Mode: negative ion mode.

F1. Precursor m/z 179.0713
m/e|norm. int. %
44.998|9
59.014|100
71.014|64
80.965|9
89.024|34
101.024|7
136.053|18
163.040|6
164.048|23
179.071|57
Likely formula C10H12O3 ([M-H]-, ion C10H11O3-).
Peaks: 179.071 = C10H11O3- precursor | 164.048 = C9H8O3-• | 163.040 = C9H7O3- | 136.053 = C8H8O2-• | 101.024 = C4H5O3- | 89.024 = C3H5O3- | 71.014 = C3H3O2- | 59.014 = C2H3O2- | 44.998 = CHO2-

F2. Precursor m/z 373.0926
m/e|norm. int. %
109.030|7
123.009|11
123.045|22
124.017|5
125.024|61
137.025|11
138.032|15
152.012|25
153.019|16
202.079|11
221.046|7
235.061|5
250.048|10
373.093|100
Likely formula C19H18O8 ([M-H]-, ion C19H17O8-).
Peaks: 373.093 = C19H17O8- precursor | 250.048 = C12H10O6-• | 235.061 = C12H11O5- | 221.046 = C11H9O5- | 153.019 = C7H5O4- | 152.012 = C7H4O4-• | 138.032 = C7H6O3-• | 137.025 = C7H5O3- | 125.024 = C6H5O3- | 123.045 = C7H7O2- | 109.030 = C6H5O2-

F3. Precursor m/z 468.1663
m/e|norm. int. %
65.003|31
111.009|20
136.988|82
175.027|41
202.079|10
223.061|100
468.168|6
Ion C25H26NO8-; neutral C25H27NO8, RDBE 13; structure open.
Peaks: 468.168 = C25H26NO8- precursor | 223.061 = C11H11O5- | 175.027 = C9H5NO3-• | 111.009 = C5H3O3- | 65.003 = C4HO-

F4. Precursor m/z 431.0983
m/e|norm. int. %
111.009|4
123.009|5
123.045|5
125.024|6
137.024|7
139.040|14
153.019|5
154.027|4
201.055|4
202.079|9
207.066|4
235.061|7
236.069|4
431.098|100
Likely formula C21H20O10 ([M-H]-, ion C21H19O10-).
Peaks: 431.098 = C21H19O10- precursor | 236.069 = C12H12O5-• | 235.061 = C12H11O5- | 207.066 = C11H11O4- | 201.055 = C12H9O3- | 154.027 = C7H6O4-• | 153.019 = C7H5O4- | 139.040 = C7H7O3- | 137.024 = C7H5O3- | 125.024 = C6H5O3- | 123.045 = C7H7O2- | 111.009 = C5H3O3-

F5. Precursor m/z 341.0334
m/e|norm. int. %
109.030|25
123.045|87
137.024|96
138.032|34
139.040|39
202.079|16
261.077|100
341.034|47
Likely formula C14H14O8S ([M-H]-, ion C14H13O8S-).
Peaks: 341.034 = C14H13O8S- precursor | 261.077 = C14H13O5- | 139.040 = C7H7O3- | 138.032 = C7H6O3-• | 137.024 = C7H5O3- | 123.045 = C7H7O2- | 109.030 = C6H5O2-
Candidates for C14H14O8S [M-H]-, with the chance of each: Cc1cc(O)c(O)c(Oc2c(O)cc(C)cc2OS(=O)(=O)O)c1 (in silico) 0.05 | Cc1cc(O)c(O)c(Oc2cc(C)cc(OS(=O)(=O)O)c2O)c1 (in silico) 0.03 | Cc1cc(O)c(O)c(Oc2cc(C)cc(O)c2OS(=O)(=O)O)c1 (in silico) 0.03 | something else 0.89

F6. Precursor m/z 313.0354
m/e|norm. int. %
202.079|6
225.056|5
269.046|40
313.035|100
Likely formula C16H10O7 ([M-H]-, ion C16H9O7-).
Peaks: 313.035 = C16H9O7- precursor | 269.046 = C15H9O5- | 225.056 = C14H9O3-
Candidates for C16H10O7 [M-H]-, with the chance of each: Laccaic acid D, Cc1c(C(=O)O)c(O)cc2c1C(=O)c1c(O)cc(O)cc1C2=O 0.23 | Porphyrilic acid, Cc1cc(O)c2c(oc3cc(O)c4c(c32)COC4=O)c1C(=O)O 0.08 | Endocrocin, Cc1cc2c(c(O)c1C(=O)O)C(=O)c1c(O)cc(O)cc1C2=O 0.05 | something else 0.64

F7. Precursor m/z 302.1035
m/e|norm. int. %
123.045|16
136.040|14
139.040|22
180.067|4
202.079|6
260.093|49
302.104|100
Tentative composition C16H16NO5-.
Peaks: 302.104 = C16H16NO5- precursor | 260.093 = C14H14NO4- | 180.067 = C9H10NO3- | 139.040 = C7H7O3- | 136.040 = C7H6NO2- | 123.045 = C7H7O2-

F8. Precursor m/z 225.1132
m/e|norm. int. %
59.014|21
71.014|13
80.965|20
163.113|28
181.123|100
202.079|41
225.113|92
Likely formula C12H18O4 ([M-H]-, ion C12H17O4-).
Peaks: 225.113 = C12H17O4- precursor | 181.123 = C11H17O2- | 163.113 = C11H15O- | 71.014 = C3H3O2- | 59.014 = C2H3O2-

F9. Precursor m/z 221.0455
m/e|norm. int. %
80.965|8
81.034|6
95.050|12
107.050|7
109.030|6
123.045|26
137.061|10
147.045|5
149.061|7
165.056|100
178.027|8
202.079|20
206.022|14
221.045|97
The ion is C11H9O5-.
Peaks: 221.045 = C11H9O5- precursor | 206.022 = C10H6O5-• | 165.056 = C9H9O3- | 149.061 = C9H9O2- | 147.045 = C9H7O2- | 137.061 = C8H9O2- | 123.045 = C7H7O2- | 109.030 = C6H5O2- | 107.050 = C7H7O- | 81.034 = C5H5O-

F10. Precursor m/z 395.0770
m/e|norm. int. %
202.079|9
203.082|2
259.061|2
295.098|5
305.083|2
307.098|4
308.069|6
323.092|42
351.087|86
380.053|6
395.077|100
Likely formula C21H16O8 ([M-H]-, ion C21H15O8-).
Peaks: 395.077 = C21H15O8- precursor | 351.087 = C20H15O6- | 323.092 = C19H15O5- | 307.098 = C19H15O4- | 295.098 = C18H15O4-

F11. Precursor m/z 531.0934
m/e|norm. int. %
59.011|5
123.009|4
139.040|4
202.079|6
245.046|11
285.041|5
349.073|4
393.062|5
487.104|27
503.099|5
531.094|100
Likely formula C28H20O11 ([M-H]-, ion C28H19O11-).
Peaks: 531.094 = C28H19O11- precursor | 503.099 = C27H19O10- | 487.104 = C27H19O9- | 393.062 = C21H13O8- | 285.041 = C15H9O6- | 245.046 = C13H9O5- | 139.040 = C7H7O3-

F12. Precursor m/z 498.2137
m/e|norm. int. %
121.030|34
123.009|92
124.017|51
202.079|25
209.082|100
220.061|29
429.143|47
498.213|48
Best formula C27H33NO8 as [M-H]-; not identified further.
Peaks: 498.213 = C27H32NO8- precursor | 429.143 = C22H23NO8-• | 220.061 = C11H10NO4- | 209.082 = C11H13O4- | 124.017 = C6H4O3-• | 121.030 = C7H5O2-

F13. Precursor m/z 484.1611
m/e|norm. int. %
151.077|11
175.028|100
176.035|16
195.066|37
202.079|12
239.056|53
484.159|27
Best formula C25H27NO9 as [M-H]-; not identified further.
Peaks: 484.159 = C25H26NO9- precursor | 239.056 = C11H11O6- | 195.066 = C10H11O4- | 176.035 = C9H6NO3- | 175.028 = C9H5NO3-• | 151.077 = C9H11O2-

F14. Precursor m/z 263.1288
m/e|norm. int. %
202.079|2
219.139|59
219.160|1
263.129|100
Likely formula C15H20O4 ([M-H]-, ion C15H19O4-).
Peaks: 263.129 = C15H19O4- precursor | 219.139 = C14H19O2-

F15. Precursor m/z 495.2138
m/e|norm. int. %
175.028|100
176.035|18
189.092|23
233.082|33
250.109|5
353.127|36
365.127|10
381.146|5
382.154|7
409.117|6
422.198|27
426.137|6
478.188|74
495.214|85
Likely formula C27H32N2O7 ([M-H]-, ion C27H31N2O7-).
Peaks: 495.214 = C27H31N2O7- precursor | 478.188 = C27H28NO7- | 422.198 = C25H28NO5- | 381.146 = C21H21N2O5- | 365.127 = C21H19NO5-• | 353.127 = C20H19NO5-• | 250.109 = C13H16NO4- | 233.082 = C13H13O4- | 189.092 = C12H13O2- | 176.035 = C9H6NO3- | 175.028 = C9H5NO3-•

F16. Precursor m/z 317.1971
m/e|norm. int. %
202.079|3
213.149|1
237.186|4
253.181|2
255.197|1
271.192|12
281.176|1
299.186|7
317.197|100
The ion is C16H29O6-.
Peaks: 317.197 = C16H29O6- precursor | 299.186 = C16H27O5- | 281.176 = C16H25O4- | 271.192 = C15H27O4- | 255.197 = C15H27O3- | 253.181 = C15H25O3- | 237.186 = C15H25O2- | 213.149 = C12H21O3-

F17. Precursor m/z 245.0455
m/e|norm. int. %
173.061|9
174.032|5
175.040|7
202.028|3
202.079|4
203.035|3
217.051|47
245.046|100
Likely formula C13H10O5 ([M-H]-, ion C13H9O5-).
Peaks: 245.046 = C13H9O5- precursor | 217.051 = C12H9O4- | 203.035 = C11H7O4- | 175.040 = C10H7O3- | 174.032 = C10H6O3-• | 173.061 = C11H9O2-

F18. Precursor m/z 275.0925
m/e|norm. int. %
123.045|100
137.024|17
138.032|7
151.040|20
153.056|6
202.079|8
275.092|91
Likely formula C15H16O5 ([M-H]-, ion C15H15O5-).
Peaks: 275.092 = C15H15O5- precursor | 153.056 = C8H9O3- | 151.040 = C8H7O3- | 137.024 = C7H5O3- | 123.045 = C7H7O2-
Candidates for C15H16O5 [M-H]-, with the chance of each: COc1cc(C)c(Oc2cc(C)cc(O)c2O)c(O)c1 0.14 | something else 0.86

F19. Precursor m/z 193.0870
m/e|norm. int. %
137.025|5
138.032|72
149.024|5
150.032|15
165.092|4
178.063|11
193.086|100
Likely formula C11H14O3 ([M-H]-, ion C11H13O3-).
Peaks: 193.086 = C11H13O3- precursor | 178.063 = C10H10O3-• | 165.092 = C10H13O2- | 150.032 = C8H6O3-• | 149.024 = C8H5O3- | 138.032 = C7H6O3-• | 137.025 = C7H5O3-

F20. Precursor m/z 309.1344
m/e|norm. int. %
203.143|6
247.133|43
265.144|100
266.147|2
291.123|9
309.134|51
Likely formula C16H22O6 ([M-H]-, ion C16H21O6-).
Peaks: 309.134 = C16H21O6- precursor | 291.123 = C16H19O5- | 265.144 = C15H21O4- | 247.133 = C15H19O3- | 203.143 = C14H19O-
Candidates for C16H22O6 [M-H]-, with the chance of each: 2-[3,5-bis(carboxymethyl)-1-adamantyl]acetic acid, O=C(O)CC12CC3CC(CC(=O)O)(C1)CC(CC(=O)O)(C3)C2 0.08 | 2-[2,2-bis(carboxymethyl)-1-adamantyl]acetic acid, O=C(O)CC12CC3CC(CC(C3)C1(CC(=O)O)CC(=O)O)C2 0.04 | 5-[4-(4-carboxybutyl)-2,5-dihydroxyphenyl]pentanoic acid, O=C(O)CCCCc1cc(O)c(CCCCC(=O)O)cc1O 0.04 | O=C(O)CCCCCCCCc1cc(O)cc(O)c1C(=O)O (in silico) 0.04 | something else 0.80

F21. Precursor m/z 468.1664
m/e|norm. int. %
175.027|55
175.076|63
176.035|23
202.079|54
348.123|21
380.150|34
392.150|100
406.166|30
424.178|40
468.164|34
Likely formula C25H27NO8 ([M-H]-, ion C25H26NO8-).
Peaks: 468.164 = C25H26NO8- precursor | 406.166 = C24H24NO5- | 392.150 = C23H22NO5- | 380.150 = C22H22NO5- | 348.123 = C21H18NO4- | 176.035 = C9H6NO3- | 175.076 = C11H11O2- | 175.027 = C9H5NO3-•

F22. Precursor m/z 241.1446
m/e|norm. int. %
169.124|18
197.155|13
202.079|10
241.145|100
The ion is C13H21O4-.
Peaks: 241.145 = C13H21O4- precursor | 197.155 = C12H21O2- | 169.124 = C10H17O2-

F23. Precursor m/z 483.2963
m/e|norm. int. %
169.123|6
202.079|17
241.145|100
The ion is C26H43O8-.
Peaks: 241.145 = C13H21O4- | 169.123 = C10H17O2-

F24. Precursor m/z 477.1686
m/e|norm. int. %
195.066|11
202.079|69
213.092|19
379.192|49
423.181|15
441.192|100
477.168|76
The ion is C25H30ClO7-.
Peaks: 477.168 = C25H30ClO7- precursor | 441.192 = C25H29O7- | 423.181 = C25H27O6- | 379.192 = C24H27O4- | 213.092 = C14H13O2- | 195.066 = C10H11O4-

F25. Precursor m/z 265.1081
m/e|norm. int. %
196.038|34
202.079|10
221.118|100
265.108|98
Likely formula C14H18O5 ([M-H]-, ion C14H17O5-).
Peaks: 265.108 = C14H17O5- precursor | 221.118 = C13H17O3- | 196.038 = C9H8O5-•

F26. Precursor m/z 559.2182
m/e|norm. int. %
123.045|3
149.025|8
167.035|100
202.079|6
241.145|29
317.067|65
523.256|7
Tentative composition C29H35O11-.
Peaks: 317.067 = C16H13O7- | 241.145 = C13H21O4- | 167.035 = C8H7O4- | 149.025 = C8H5O3-

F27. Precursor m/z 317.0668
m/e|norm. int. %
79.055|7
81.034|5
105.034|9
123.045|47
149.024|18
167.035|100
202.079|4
The ion is C16H13O7-. Class: Depsides and depsidones.
Peaks: 167.035 = C8H7O4- | 149.024 = C8H5O3- | 123.045 = C7H7O2- | 105.034 = C7H5O- | 81.034 = C5H5O- | 79.055 = C6H7-

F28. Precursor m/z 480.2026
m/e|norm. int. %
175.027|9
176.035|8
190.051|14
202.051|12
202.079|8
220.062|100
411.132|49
Likely formula C27H31NO7 ([M-H]-, ion C27H30NO7-).
Peaks: 411.132 = C22H21NO7-• | 220.062 = C11H10NO4- | 202.051 = C11H8NO3- | 190.051 = C10H8NO3- | 176.035 = C9H6NO3-

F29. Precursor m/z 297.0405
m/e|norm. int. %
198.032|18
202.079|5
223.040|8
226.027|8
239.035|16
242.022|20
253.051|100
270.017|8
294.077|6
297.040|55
Likely formula C16H10O6 ([M-H]-, ion C16H9O6-).
Peaks: 297.040 = C16H9O6- precursor | 253.051 = C15H9O4-

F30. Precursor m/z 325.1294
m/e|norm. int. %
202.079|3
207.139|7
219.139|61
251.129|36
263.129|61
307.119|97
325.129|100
Likely formula C16H22O7 ([M-H]-, ion C16H21O7-).
Peaks: 325.129 = C16H21O7- precursor | 307.119 = C16H19O6- | 263.129 = C15H19O4- | 251.129 = C14H19O4- | 219.139 = C14H19O2- | 207.139 = C13H19O2-

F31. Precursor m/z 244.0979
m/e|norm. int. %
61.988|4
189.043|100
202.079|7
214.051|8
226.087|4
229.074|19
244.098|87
The ion is C14H14NO3-.
Peaks: 244.098 = C14H14NO3- precursor | 229.074 = C13H11NO3-• | 214.051 = C12H8NO3- | 189.043 = C10H7NO3-•

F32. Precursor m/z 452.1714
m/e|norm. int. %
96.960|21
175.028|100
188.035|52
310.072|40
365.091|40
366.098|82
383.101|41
Tentative composition C25H26NO7-.
Peaks: 383.101 = C20H17NO7-• | 366.098 = C20H16NO6- | 365.091 = C20H15NO6-• | 310.072 = C17H12NO5- | 188.035 = C10H6NO3- | 175.028 = C9H5NO3-•

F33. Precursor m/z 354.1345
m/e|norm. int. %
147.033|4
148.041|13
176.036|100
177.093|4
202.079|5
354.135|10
Likely formula C20H21NO5 ([M-H]-, ion C20H20NO5-).
Peaks: 354.135 = C20H20NO5- precursor | 176.036 = C9H6NO3- | 148.041 = C8H6NO2-
